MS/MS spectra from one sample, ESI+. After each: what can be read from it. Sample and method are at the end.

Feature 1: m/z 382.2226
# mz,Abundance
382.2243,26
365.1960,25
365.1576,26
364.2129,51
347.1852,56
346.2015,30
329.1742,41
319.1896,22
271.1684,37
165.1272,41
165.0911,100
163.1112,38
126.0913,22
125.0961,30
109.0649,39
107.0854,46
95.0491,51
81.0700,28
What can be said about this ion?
Fragment formulas: 364.2129 C20H30NO5+, 347.1852 C20H27O5+, 165.0911 C10H13O2+, 95.0491 C6H7O+. Composition C20H32NO6+; not identified further. (p = 1.00). Retention 7.2 min.

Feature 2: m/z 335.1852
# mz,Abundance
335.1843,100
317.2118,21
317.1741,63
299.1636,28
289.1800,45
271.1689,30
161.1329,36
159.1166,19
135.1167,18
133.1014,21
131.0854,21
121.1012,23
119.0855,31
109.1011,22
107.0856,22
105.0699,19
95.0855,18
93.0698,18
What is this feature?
Fragment formulas: 317.1741 C19H25O4+, 299.1636 C19H23O3+, 289.1800 C18H25O3+, 271.1689 C18H23O2+, 161.1329 C12H17+, 119.0855 C9H11+. Composition C19H27O5+; not identified further. (p = 1.00). Retention 7.2 min.

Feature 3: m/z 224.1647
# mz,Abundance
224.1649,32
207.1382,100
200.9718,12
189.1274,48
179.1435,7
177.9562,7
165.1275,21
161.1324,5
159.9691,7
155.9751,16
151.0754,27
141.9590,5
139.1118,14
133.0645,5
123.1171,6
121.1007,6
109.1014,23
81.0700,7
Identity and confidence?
Peaks explained: 207.1382 C13H19O2+, 189.1274 C13H17O+, 151.0754 C9H11O2+. Composition C13H22NO2+; not identified further. (p = 0.99). Retention 7.2 min.

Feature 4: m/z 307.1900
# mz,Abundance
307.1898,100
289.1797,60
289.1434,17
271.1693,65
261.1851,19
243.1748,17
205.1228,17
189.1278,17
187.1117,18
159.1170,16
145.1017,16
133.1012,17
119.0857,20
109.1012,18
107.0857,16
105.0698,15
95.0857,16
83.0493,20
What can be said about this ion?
Fragments: 289.1797 C18H25O3+, 271.1693 C18H23O2+, 119.0857 C9H11+, 83.0493 C5H7O+. Composition C18H27O4+; not identified further. (p = 0.94). Retention 7.3 min.

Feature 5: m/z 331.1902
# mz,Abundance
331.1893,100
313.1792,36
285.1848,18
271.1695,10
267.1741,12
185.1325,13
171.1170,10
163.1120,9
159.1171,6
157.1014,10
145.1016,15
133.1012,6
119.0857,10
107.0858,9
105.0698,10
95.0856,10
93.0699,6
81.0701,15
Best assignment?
Fragments: 313.1792 C20H25O3+, 285.1848 C19H25O2+, 267.1741 C19H23O+, 185.1325 C14H17+, 145.1016 C11H13+, 81.0701 C6H9+. Composition C20H27O4+; not identified further. (p = 0.98). Retention 7.3 min.

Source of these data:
Source given for the study: environmental samples
Acquired on: Q Exactive
Extract: solid phase extraction (PPL), methanol
Material: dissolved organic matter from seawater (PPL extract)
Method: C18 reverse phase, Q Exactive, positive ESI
Project: Lab ETNP 2017 and 2018
MassIVE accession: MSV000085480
